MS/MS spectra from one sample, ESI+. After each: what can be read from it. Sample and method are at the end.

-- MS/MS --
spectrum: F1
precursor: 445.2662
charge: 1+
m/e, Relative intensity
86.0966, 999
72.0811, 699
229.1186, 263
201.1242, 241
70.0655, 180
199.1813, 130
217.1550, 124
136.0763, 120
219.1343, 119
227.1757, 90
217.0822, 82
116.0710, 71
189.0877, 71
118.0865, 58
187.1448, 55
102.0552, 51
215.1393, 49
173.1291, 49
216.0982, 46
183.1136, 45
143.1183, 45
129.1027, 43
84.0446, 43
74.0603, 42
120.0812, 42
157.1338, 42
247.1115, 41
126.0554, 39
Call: Likely formula C20H36N4O7 ([M+H]+, ion C20H37N4O7+). Retention 1.9 min.
Assigned peaks: m/z 229.1186 C10H17N2O4+; m/z 227.1757 C12H23N2O2+; m/z 219.1343 C9H19N2O4+; m/z 217.1550 C10H21N2O3+; m/z 217.0822 C8H13N2O5+; m/z 216.0982 C8H14N3O4+; m/z 215.1393 C10H19N2O3+; m/z 201.1242 C9H17N2O3+; m/z 199.1813 C11H23N2O+; m/z 189.0877 C7H13N2O4+; m/z 187.1448 C9H19N2O2+; m/z 183.1136 C9H15N2O2+; m/z 173.1291 C8H17N2O2+; m/z 157.1338 C8H17N2O+; m/z 143.1183 C7H15N2O+; m/z 136.0763 C8H10NO+; m/z 129.1027 C6H13N2O+; m/z 120.0812 C8H10N+; m/z 118.0865 C5H12NO2+; m/z 116.0710 C5H10NO2+; m/z 102.0552 C4H8NO2+; m/z 86.0966 C5H12N+; m/z 84.0446 C4H6NO+; m/z 74.0603 C3H8NO+; m/z 72.0811 C4H10N+; m/z 70.0655 C4H8N+
Chance of each structure for C20H36N4O7 [M+H]+: CC(C)C(N)C(=O)NC(CCC(=O)O)C(=O)NC(C(=O)NC(C(=O)O)C(C)C)C(C)C (in silico), p=0.09; CC(C)C(NC(=O)C(NC(=O)C(NC(=O)C(N)CCC(=O)O)C(C)C)C(C)C)C(=O)O (in silico), p=0.03; other, p=0.88

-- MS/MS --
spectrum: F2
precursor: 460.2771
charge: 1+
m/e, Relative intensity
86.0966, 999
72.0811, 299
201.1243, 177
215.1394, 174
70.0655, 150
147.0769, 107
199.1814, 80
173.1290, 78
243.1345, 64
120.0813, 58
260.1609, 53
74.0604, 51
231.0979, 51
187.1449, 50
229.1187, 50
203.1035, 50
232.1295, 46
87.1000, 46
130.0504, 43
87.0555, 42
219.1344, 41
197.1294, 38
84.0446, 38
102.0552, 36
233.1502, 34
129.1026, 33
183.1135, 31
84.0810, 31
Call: Likely formula C20H37N5O7 ([M+H]+, ion C20H38N5O7+). Retention 1.9 min.
Assigned peaks: m/z 260.1609 C11H22N3O4+; m/z 243.1345 C11H19N2O4+; m/z 232.1295 C9H18N3O4+; m/z 231.0979 C9H15N2O5+; m/z 229.1187 C10H17N2O4+; m/z 219.1344 C9H19N2O4+; m/z 215.1394 C10H19N2O3+; m/z 203.1035 C8H15N2O4+; m/z 201.1243 C9H17N2O3+; m/z 199.1814 C11H23N2O+; m/z 187.1449 C9H19N2O2+; m/z 173.1290 C8H17N2O2+; m/z 147.0769 C5H11N2O3+; m/z 130.0504 C5H8NO3+; m/z 120.0813 C8H10N+; m/z 87.0555 C3H7N2O+; m/z 86.0966 C5H12N+; m/z 74.0604 C3H8NO+; m/z 72.0811 C4H10N+; m/z 70.0655 C4H8N+

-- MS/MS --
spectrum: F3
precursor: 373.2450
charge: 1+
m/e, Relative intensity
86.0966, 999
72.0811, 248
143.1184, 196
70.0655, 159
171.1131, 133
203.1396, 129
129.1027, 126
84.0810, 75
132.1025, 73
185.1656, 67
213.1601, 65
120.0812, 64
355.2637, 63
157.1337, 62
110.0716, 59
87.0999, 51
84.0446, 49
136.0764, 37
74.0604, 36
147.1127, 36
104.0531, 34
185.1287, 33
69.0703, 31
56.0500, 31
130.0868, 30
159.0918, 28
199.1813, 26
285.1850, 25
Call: Likely formula C17H32N4O5 ([M+H]+, ion C17H33N4O5+). Retention 2.0 min.
Assigned peaks: m/z 213.1601 C11H21N2O2+; m/z 203.1396 C9H19N2O3+; m/z 185.1656 C10H21N2O+; m/z 171.1131 C8H15N2O2+; m/z 157.1337 C8H17N2O+; m/z 143.1184 C7H15N2O+; m/z 132.1025 C6H14NO2+; m/z 129.1027 C6H13N2O+; m/z 120.0812 C8H10N+; m/z 110.0716 C5H8N3+; m/z 86.0966 C5H12N+; m/z 84.0810 C5H10N+; m/z 84.0446 C4H6NO+; m/z 72.0811 C4H10N+; m/z 70.0655 C4H8N+

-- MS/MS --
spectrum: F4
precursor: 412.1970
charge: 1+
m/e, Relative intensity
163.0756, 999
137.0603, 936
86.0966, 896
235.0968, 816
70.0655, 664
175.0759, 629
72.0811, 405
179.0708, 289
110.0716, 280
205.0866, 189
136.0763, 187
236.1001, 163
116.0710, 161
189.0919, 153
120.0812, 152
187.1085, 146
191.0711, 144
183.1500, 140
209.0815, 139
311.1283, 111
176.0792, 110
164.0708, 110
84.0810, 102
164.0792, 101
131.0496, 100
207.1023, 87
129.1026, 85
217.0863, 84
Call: Composition C20H30NO8+; not identified further. Retention 2.0 min.
Assigned peaks: m/z 311.1283 C19H19O4+; m/z 235.0968 C13H15O4+; m/z 217.0863 C13H13O3+; m/z 209.0815 C11H13O4+; m/z 207.1023 C12H15O3+; m/z 205.0866 C12H13O3+; m/z 191.0711 C11H11O3+; m/z 189.0919 C12H13O2+; m/z 179.0708 C10H11O3+; m/z 175.0759 C11H11O2+; m/z 164.0708 C9H10NO2+; m/z 163.0756 C10H11O2+; m/z 137.0603 C8H9O2+; m/z 131.0496 C9H7O+

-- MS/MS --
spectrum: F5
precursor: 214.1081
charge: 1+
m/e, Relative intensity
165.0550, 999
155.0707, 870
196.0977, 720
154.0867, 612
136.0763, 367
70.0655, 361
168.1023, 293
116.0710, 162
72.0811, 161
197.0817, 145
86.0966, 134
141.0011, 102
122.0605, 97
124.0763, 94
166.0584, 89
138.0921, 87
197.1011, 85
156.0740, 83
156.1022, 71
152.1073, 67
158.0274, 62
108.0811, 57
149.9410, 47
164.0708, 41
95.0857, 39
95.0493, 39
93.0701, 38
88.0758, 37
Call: Composition C10H16NO4+; not identified further. Retention 2.1 min.
Assigned peaks: m/z 197.0817 C10H13O4+ loss of NH3; m/z 196.0977 C10H14NO3+ loss of H2O; m/z 168.1023 C9H14NO2+ loss of CH2O2; m/z 165.0550 C9H9O3+ loss of CH7NO; m/z 164.0708 C9H10NO2+ loss of CH6O2; m/z 156.1022 C8H14NO2+ loss of C2H2O2; m/z 155.0707 C8H11O3+ loss of C2H5NO; m/z 154.0867 C8H12NO2+ loss of C2H4O2; m/z 152.1073 C9H14NO+ loss of CH2O3; m/z 138.0921 C8H12NO+ loss of C2H4O3; m/z 136.0763 C8H10NO+ loss of C2H6O3; m/z 124.0763 C7H10NO+ loss of C3H6O3; m/z 122.0605 C7H8NO+ loss of C3H8O3; m/z 116.0710 C5H10NO2+ loss of C5H6O2; m/z 108.0811 C7H10N+; m/z 86.0966 C5H12N+; m/z 72.0811 C4H10N+; m/z 70.0655 C4H8N+

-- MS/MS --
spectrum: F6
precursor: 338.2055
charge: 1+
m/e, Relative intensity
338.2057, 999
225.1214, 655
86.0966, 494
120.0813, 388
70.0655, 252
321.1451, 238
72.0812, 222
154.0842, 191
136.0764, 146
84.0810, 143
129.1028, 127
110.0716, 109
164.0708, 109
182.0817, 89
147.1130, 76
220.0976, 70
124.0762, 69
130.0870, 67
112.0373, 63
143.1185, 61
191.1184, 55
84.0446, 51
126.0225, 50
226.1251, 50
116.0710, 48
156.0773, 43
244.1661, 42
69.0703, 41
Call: Likely formula C15H29N3O4 ([M+Na]+, ion C15H29N3NaO4+). Retention 2.2 min.
Assigned peaks: m/z 338.2057 C15H29N3NaO4+ (precursor); m/z 244.1661 C11H22N3O3+ loss of C4H7NaO; m/z 225.1214 C9H18N2NaO3+; m/z 182.0817 C9H12NO3+; m/z 164.0708 C9H10NO2+; m/z 156.0773 C6H10N3O2+; m/z 154.0842 C6H13NNaO2+; m/z 147.1130 C6H15N2O2+; m/z 143.1185 C7H15N2O+; m/z 136.0764 C8H10NO+; m/z 130.0870 C6H12NO2+; m/z 129.1028 C6H13N2O+; m/z 124.0762 C7H10NO+; m/z 120.0813 C8H10N+; m/z 116.0710 C5H10NO2+; m/z 112.0373 C3H7NNaO2+; m/z 110.0716 C5H8N3+; m/z 86.0966 C5H12N+; m/z 84.0810 C5H10N+; m/z 84.0446 C4H6NO+; m/z 72.0812 C4H10N+; m/z 70.0655 C4H8N+; m/z 69.0703 C5H9+

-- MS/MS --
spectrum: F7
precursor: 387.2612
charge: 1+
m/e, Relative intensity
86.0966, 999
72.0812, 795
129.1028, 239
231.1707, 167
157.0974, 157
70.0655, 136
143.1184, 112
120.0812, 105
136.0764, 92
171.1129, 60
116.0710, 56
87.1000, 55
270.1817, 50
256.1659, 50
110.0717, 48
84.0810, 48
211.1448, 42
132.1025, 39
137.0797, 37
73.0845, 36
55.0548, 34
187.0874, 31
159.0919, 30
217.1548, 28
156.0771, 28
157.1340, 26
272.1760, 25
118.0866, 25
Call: Likely formula C18H34N4O5 ([M+H]+, ion C18H35N4O5+). Retention 2.2 min.
Assigned peaks: m/z 270.1817 C13H24N3O3+; m/z 256.1659 C12H22N3O3+; m/z 231.1707 C11H23N2O3+; m/z 211.1448 C11H19N2O2+; m/z 171.1129 C8H15N2O2+; m/z 157.0974 C7H13N2O2+; m/z 143.1184 C7H15N2O+; m/z 136.0764 C8H10NO+; m/z 129.1028 C6H13N2O+; m/z 120.0812 C8H10N+; m/z 116.0710 C5H10NO2+; m/z 110.0717 C5H8N3+; m/z 86.0966 C5H12N+; m/z 84.0810 C5H10N+; m/z 72.0812 C4H10N+; m/z 70.0655 C4H8N+
Chance of each structure for C18H34N4O5 [M+H]+: CCC(C)C(NC(=O)C(NC(=O)C(NC(=O)CN)C(C)C)C(C)C)C(=O)O (in silico), p=0.08; CC(C)CC(NC(=O)C(NC(=O)C(NC(=O)CN)C(C)C)C(C)C)C(=O)O (in silico), p=0.03; other, p=0.89

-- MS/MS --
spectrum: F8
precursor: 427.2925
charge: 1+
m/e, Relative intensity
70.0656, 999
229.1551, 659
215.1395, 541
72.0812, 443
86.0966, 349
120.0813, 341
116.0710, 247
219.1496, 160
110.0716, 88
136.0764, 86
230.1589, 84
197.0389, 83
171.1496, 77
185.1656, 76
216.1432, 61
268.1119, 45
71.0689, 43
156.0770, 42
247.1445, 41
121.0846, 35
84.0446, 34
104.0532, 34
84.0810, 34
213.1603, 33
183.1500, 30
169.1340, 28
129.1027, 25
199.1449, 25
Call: Likely formula C21H38N4O5 ([M+H]+, ion C21H39N4O5+). Retention 2.2 min.
Assigned peaks: m/z 229.1551 C11H21N2O3+; m/z 219.1496 C13H19N2O+; m/z 215.1395 C10H19N2O3+; m/z 185.1656 C10H21N2O+; m/z 171.1496 C9H19N2O+; m/z 156.0770 C6H10N3O2+; m/z 136.0764 C8H10NO+; m/z 120.0813 C8H10N+; m/z 116.0710 C5H10NO2+; m/z 110.0716 C5H8N3+; m/z 86.0966 C5H12N+; m/z 72.0812 C4H10N+; m/z 70.0656 C4H8N+

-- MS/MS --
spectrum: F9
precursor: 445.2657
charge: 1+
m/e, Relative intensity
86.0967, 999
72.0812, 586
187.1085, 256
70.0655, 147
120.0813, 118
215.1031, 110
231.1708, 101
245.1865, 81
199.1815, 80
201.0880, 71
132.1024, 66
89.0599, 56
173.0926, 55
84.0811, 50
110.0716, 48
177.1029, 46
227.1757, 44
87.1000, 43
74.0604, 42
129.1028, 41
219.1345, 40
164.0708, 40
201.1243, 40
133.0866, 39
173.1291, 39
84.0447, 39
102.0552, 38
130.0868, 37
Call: Likely formula C20H36N4O7 ([M+H]+, ion C20H37N4O7+). Retention 2.3 min.
Assigned peaks: m/z 245.1865 C12H25N2O3+; m/z 231.1708 C11H23N2O3+; m/z 227.1757 C12H23N2O2+; m/z 219.1345 C9H19N2O4+; m/z 215.1031 C9H15N2O4+; m/z 201.0880 C8H13N2O4+; m/z 199.1815 C11H23N2O+; m/z 187.1085 C8H15N2O3+; m/z 177.1029 C10H13N2O+; m/z 173.0926 C7H13N2O3+; m/z 164.0708 C9H10NO2+; m/z 132.1024 C6H14NO2+; m/z 129.1028 C6H13N2O+; m/z 120.0813 C8H10N+; m/z 110.0716 C5H8N3+; m/z 89.0599 C4H9O2+; m/z 86.0967 C5H12N+; m/z 84.0811 C5H10N+; m/z 74.0604 C3H8NO+; m/z 72.0812 C4H10N+; m/z 70.0655 C4H8N+

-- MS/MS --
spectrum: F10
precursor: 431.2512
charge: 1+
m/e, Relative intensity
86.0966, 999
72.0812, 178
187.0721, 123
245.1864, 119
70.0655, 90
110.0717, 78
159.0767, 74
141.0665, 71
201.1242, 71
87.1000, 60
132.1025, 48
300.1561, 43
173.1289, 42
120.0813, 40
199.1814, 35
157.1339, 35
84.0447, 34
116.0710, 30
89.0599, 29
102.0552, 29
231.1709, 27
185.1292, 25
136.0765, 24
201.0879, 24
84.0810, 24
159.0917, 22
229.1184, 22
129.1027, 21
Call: Likely formula C19H34N4O7 ([M+H]+, ion C19H35N4O7+). Retention 2.3 min.
Assigned peaks: m/z 300.1561 C13H22N3O5+; m/z 245.1864 C12H25N2O3+; m/z 201.1242 C9H17N2O3+; m/z 187.0721 C7H11N2O4+; m/z 173.1289 C8H17N2O2+; m/z 159.0767 C6H11N2O3+; m/z 141.0665 C6H9N2O2+; m/z 132.1025 C6H14NO2+; m/z 120.0813 C8H10N+; m/z 110.0717 C5H8N3+; m/z 86.0966 C5H12N+; m/z 72.0812 C4H10N+; m/z 70.0655 C4H8N+

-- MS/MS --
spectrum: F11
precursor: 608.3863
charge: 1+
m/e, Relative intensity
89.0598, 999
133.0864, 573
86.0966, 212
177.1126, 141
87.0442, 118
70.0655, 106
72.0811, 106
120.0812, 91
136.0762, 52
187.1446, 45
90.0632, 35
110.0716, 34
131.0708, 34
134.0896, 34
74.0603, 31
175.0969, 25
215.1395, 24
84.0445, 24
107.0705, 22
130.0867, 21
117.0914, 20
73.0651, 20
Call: Composition C26H58NO14+; not identified further. Class: Organooxygen compounds. Retention 2.4 min.
Assigned peaks: m/z 177.1126 C8H17O4+; m/z 133.0864 C6H13O3+; m/z 89.0598 C4H9O2+; m/z 87.0442 C4H7O2+

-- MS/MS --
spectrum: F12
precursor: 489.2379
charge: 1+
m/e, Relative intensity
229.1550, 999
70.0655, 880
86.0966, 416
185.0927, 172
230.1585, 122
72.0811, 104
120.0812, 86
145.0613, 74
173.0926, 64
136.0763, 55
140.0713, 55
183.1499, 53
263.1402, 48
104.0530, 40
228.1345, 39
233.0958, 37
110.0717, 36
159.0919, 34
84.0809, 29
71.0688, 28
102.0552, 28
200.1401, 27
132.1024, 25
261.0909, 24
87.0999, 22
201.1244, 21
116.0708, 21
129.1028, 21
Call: Composition C21H37N4O7S+; not identified further. Retention 2.5 min.
Assigned peaks: m/z 263.1402 C14H19N2O3+; m/z 229.1550 C11H21N2O3+; m/z 185.0927 C8H13N2O3+; m/z 183.1499 C10H19N2O+; m/z 173.0926 C7H13N2O3+; m/z 145.0613 C5H9N2O3+; m/z 140.0713 C7H10NO2+; m/z 136.0763 C8H10NO+; m/z 120.0812 C8H10N+; m/z 104.0530 C4H10NS+; m/z 86.0966 C5H12N+; m/z 72.0811 C4H10N+; m/z 70.0655 C4H8N+

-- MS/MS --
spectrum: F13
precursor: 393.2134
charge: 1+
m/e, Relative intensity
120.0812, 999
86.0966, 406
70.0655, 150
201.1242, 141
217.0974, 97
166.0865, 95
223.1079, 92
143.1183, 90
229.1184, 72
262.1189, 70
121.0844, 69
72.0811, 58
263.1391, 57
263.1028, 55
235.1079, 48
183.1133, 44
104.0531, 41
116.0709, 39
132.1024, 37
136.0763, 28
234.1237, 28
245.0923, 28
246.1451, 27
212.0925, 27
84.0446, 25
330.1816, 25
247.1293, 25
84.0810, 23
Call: Likely formula C19H28N4O5 ([M+H]+, ion C19H29N4O5+). Class: Polypeptides. Retention 2.5 min.
Assigned peaks: m/z 263.1391 C14H19N2O3+; m/z 263.1028 C13H15N2O4+; m/z 262.1189 C13H16N3O3+; m/z 235.1079 C12H15N2O3+; m/z 229.1184 C10H17N2O4+; m/z 223.1079 C11H15N2O3+; m/z 217.0974 C12H13N2O2+; m/z 201.1242 C9H17N2O3+; m/z 183.1133 C9H15N2O2+; m/z 166.0865 C9H12NO2+; m/z 143.1183 C7H15N2O+; m/z 120.0812 C8H10N+; m/z 86.0966 C5H12N+; m/z 72.0811 C4H10N+; m/z 70.0655 C4H8N+

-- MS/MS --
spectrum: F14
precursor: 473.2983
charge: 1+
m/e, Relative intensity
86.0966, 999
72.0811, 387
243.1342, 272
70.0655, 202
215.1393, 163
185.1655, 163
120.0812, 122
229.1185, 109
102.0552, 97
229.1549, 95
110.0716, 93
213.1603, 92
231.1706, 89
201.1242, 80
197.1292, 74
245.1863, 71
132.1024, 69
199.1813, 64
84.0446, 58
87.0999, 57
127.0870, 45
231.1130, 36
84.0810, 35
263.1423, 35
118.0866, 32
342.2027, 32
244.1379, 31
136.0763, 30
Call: Likely formula C22H40N4O7 ([M+H]+, ion C22H41N4O7+). Retention 2.6 min.
Assigned peaks: m/z 245.1863 C12H25N2O3+; m/z 243.1342 C11H19N2O4+; m/z 231.1706 C11H23N2O3+; m/z 229.1549 C11H21N2O3+; m/z 229.1185 C10H17N2O4+; m/z 215.1393 C10H19N2O3+; m/z 213.1603 C11H21N2O2+; m/z 201.1242 C9H17N2O3+; m/z 199.1813 C11H23N2O+; m/z 197.1292 C10H17N2O2+; m/z 185.1655 C10H21N2O+; m/z 132.1024 C6H14NO2+; m/z 127.0870 C6H11N2O+; m/z 120.0812 C8H10N+; m/z 110.0716 C5H8N3+; m/z 102.0552 C4H8NO2+; m/z 86.0966 C5H12N+; m/z 84.0446 C4H6NO+; m/z 72.0811 C4H10N+; m/z 70.0655 C4H8N+

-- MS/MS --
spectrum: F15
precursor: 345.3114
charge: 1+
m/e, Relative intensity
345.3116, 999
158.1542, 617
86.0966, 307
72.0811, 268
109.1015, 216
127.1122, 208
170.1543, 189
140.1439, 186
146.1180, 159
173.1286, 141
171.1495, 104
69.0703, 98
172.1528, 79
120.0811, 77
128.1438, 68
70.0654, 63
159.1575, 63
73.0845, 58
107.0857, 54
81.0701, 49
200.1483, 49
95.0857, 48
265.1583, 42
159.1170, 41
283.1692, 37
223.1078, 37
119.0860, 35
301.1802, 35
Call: C19H41N2O3+ fits the precursor and fragments; [M+H]+ of C19H40N2O3. Structure not assigned. Retention 2.7 min.
Assigned peaks: m/z 345.3116 C19H41N2O3+ (precursor); m/z 173.1286 C8H17N2O2+; m/z 171.1495 C9H19N2O+; m/z 170.1543 C10H20NO+; m/z 159.1170 C12H15+; m/z 158.1542 C9H20NO+; m/z 146.1180 C7H16NO2+; m/z 140.1439 C9H18N+; m/z 128.1438 C8H18N+; m/z 127.1122 C8H15O+; m/z 120.0811 C8H10N+; m/z 119.0860 C9H11+; m/z 109.1015 C8H13+; m/z 107.0857 C8H11+; m/z 95.0857 C7H11+; m/z 86.0966 C5H12N+; m/z 81.0701 C6H9+; m/z 72.0811 C4H10N+; m/z 70.0654 C4H8N+; m/z 69.0703 C5H9+

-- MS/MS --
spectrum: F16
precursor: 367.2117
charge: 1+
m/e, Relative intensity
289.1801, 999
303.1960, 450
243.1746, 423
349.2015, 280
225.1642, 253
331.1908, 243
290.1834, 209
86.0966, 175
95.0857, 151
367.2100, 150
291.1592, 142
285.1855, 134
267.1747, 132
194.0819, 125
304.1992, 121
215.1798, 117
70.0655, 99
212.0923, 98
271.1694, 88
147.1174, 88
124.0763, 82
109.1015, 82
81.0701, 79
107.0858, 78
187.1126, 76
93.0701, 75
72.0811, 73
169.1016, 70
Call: The ion is best explained as C20H31O6+. Retention 2.7 min.
Assigned peaks: m/z 367.2100 C20H31O6+ (precursor); m/z 349.2015 C20H29O5+ loss of H2O; m/z 331.1908 C20H27O4+ loss of 2 H2O; m/z 303.1960 C19H27O3+ loss of CH2O2 + H2O; m/z 291.1592 C17H23O4+ loss of C3H8O2; m/z 289.1801 C18H25O3+ loss of C2H6O3; m/z 285.1855 C19H25O2+ loss of CH6O4; m/z 271.1694 C18H23O2+ loss of C2H8O4; m/z 267.1747 C19H23O+; m/z 243.1746 C17H23O+; m/z 225.1642 C17H21+; m/z 215.1798 C16H23+; m/z 187.1126 C13H15O+; m/z 169.1016 C13H13+; m/z 147.1174 C11H15+; m/z 109.1015 C8H13+; m/z 107.0858 C8H11+; m/z 95.0857 C7H11+; m/z 93.0701 C7H9+; m/z 81.0701 C6H9+

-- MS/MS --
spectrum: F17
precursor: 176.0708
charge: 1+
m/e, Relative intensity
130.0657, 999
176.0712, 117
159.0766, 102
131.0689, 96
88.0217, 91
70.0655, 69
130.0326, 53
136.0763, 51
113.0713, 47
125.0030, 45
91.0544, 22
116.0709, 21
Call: Likely formula C10H9NO2 ([M+H]+, ion C10H10NO2+). Retention 2.8 min.
Assigned peaks: m/z 176.0712 C10H10NO2+ (precursor); m/z 130.0657 C9H8N+ loss of CH2O2
Chance of each structure for C10H9NO2 [M+H]+: Indole-3-acetic acid, O=C(O)Cc1c[nH]c2ccccc12, p=0.37; other, p=0.63

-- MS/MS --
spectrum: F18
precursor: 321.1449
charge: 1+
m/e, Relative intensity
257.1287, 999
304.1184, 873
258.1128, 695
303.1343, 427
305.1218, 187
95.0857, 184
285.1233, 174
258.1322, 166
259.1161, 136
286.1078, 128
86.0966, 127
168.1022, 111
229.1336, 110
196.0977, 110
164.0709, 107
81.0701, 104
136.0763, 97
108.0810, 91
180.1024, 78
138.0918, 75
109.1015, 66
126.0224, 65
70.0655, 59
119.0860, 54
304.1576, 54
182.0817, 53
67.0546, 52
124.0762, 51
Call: Composition C16H21N2O5+; not identified further. Retention 2.8 min.
Assigned peaks: m/z 304.1184 C16H18NO5+ loss of NH3; m/z 303.1343 C16H19N2O4+ loss of H2O; m/z 286.1078 C16H16NO4+ loss of H2O + NH3; m/z 285.1233 C16H17N2O3+ loss of 2 H2O; m/z 258.1128 C15H16NO3+ loss of CH5NO2; m/z 257.1287 C15H17N2O2+ loss of CH2O2 + H2O; m/z 229.1336 C14H17N2O+ loss of C2H4O4; m/z 196.0977 C10H14NO3+; m/z 182.0817 C9H12NO3+; m/z 180.1024 C10H14NO2+; m/z 168.1022 C9H14NO2+; m/z 164.0709 C9H10NO2+; m/z 138.0918 C8H12NO+; m/z 136.0763 C8H10NO+; m/z 124.0762 C7H10NO+; m/z 119.0860 C9H11+; m/z 109.1015 C8H13+; m/z 108.0810 C7H10N+; m/z 95.0857 C7H11+; m/z 86.0966 C5H12N+; m/z 81.0701 C6H9+; m/z 70.0655 C4H8N+; m/z 67.0546 C5H7+

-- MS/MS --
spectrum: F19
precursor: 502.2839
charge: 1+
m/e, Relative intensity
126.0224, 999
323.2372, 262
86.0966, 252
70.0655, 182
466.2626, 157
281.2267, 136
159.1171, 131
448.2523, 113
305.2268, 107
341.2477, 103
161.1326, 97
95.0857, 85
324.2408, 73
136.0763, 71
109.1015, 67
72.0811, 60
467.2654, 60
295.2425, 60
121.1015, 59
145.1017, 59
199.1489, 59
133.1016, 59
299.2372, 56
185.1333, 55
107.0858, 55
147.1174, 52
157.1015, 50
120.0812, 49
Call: Likely formula C25H43NO7S ([M+H]+, ion C25H44NO7S+). Class: Steroids and steroid derivatives. Retention 2.8 min.
Assigned peaks: m/z 466.2626 C25H40NO5S+ loss of 2 H2O; m/z 448.2523 C25H38NO4S+ loss of 3 H2O; m/z 341.2477 C23H33O2+; m/z 323.2372 C23H31O+; m/z 305.2268 C23H29+; m/z 299.2372 C21H31O+; m/z 295.2425 C22H31+; m/z 199.1489 C15H19+; m/z 185.1333 C14H17+; m/z 161.1326 C12H17+; m/z 159.1171 C12H15+; m/z 157.1015 C12H13+; m/z 147.1174 C11H15+; m/z 145.1017 C11H13+; m/z 136.0763 C8H10NO+; m/z 133.1016 C10H13+; m/z 126.0224 C2H8NO3S+; m/z 121.1015 C9H13+; m/z 120.0812 C8H10N+; m/z 109.1015 C8H13+; m/z 107.0858 C8H11+; m/z 95.0857 C7H11+; m/z 86.0966 C5H12N+; m/z 72.0811 C4H10N+; m/z 70.0655 C4H8N+
Chance of each structure for C25H43NO7S [M+H]+: CC(CC(=O)NCCS(=O)(=O)O)C1CCC2C3C(O)C(O)C4CC(O)CCC4(C)C3CCC12C (in silico), p=0.13; CC(CC(=O)NCCS(=O)(=O)O)C1CCC2C3C(O)CC4CC(O)CCC4(C)C3CC(O)C12C, p=0.06; CC12CCC(O)CC1CC(O)C1C2CCC2(C)C(C(CO)CC(=O)NCCS(=O)(=O)O)CCC12 (in silico), p=0.03; other, p=0.78

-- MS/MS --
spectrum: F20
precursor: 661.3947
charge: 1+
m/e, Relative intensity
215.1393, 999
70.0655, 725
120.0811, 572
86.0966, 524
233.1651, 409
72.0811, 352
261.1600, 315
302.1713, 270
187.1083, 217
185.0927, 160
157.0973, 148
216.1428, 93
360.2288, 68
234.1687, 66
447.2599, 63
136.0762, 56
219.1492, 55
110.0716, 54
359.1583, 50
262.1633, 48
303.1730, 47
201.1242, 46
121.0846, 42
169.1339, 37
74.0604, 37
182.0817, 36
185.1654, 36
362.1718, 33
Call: Likely formula C33H52N6O8 ([M+H]+, ion C33H53N6O8+). Class: Polypeptides. Retention 2.8 min.
Assigned peaks: m/z 447.2599 C23H35N4O5+; m/z 360.2288 C20H30N3O3+; m/z 302.1713 C13H24N3O5+; m/z 261.1600 C15H21N2O2+; m/z 233.1651 C14H21N2O+; m/z 219.1492 C13H19N2O+; m/z 215.1393 C10H19N2O3+; m/z 201.1242 C9H17N2O3+; m/z 187.1083 C8H15N2O3+; m/z 185.0927 C8H13N2O3+; m/z 157.0973 C7H13N2O2+; m/z 136.0762 C8H10NO+; m/z 120.0811 C8H10N+; m/z 110.0716 C5H8N3+; m/z 86.0966 C5H12N+; m/z 72.0811 C4H10N+; m/z 70.0655 C4H8N+
Chance of each structure for C33H52N6O8 [M+H]+: CC(C)CC(NC(=O)C(N)Cc1ccccc1)C(=O)NC(C(=O)NC(CO)C(=O)N1CCCC1C(=O)NC(C(=O)O)C(C)C)C(C)C (in silico), p=0.14; other, p=0.86

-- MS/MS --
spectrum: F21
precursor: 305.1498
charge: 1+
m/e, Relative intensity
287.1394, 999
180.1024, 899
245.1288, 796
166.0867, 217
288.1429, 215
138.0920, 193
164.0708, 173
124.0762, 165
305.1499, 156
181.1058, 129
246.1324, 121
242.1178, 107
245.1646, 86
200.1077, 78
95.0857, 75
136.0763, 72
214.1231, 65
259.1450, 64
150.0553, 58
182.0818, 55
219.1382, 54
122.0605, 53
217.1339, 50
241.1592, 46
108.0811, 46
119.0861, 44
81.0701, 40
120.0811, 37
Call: Likely formula C16H20N2O4 ([M+H]+, ion C16H21N2O4+). Retention 2.8 min.
Assigned peaks: m/z 305.1499 C16H21N2O4+ (precursor); m/z 287.1394 C16H19N2O3+ loss of H2O; m/z 259.1450 C15H19N2O2+ loss of CH2O2; m/z 245.1288 C14H17N2O2+ loss of C2H4O2; m/z 242.1178 C15H16NO2+ loss of CH5NO2; m/z 219.1382 C14H19O2+ loss of C2H2N2O2; m/z 217.1339 C13H17N2O+ loss of C3H4O3; m/z 214.1231 C14H16NO+ loss of C2H5NO3; m/z 200.1077 C13H14NO+; m/z 182.0818 C9H12NO3+; m/z 180.1024 C10H14NO2+; m/z 166.0867 C9H12NO2+; m/z 164.0708 C9H10NO2+; m/z 150.0553 C8H8NO2+; m/z 138.0920 C8H12NO+; m/z 136.0763 C8H10NO+; m/z 124.0762 C7H10NO+; m/z 122.0605 C7H8NO+; m/z 119.0861 C9H11+; m/z 108.0811 C7H10N+; m/z 95.0857 C7H11+
Chance of each structure for C16H20N2O4 [M+H]+: CCC1=C(C=C2NC(=O)C(CCC(=O)O)=C2C)NC(=O)C1C, p=0.06; CCC1C(=O)NC(C=C2NC(=O)C(CCC(=O)O)=C2C)=C1C, p=0.04; other, p=0.90

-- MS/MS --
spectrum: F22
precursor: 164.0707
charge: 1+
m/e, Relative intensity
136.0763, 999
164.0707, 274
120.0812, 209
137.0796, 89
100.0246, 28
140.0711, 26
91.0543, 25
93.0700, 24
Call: Composition C9H10NO2+; not identified further. Retention 2.8 min.
Assigned peaks: m/z 164.0707 C9H10NO2+ (precursor); m/z 136.0763 C8H10NO+ loss of CO; m/z 120.0812 C8H10N+ loss of CO2

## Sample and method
Species: Mus musculus
Mass spectrometer: Q-Exactive
This injection: material: feces
Data set: assorted dataset
Accession: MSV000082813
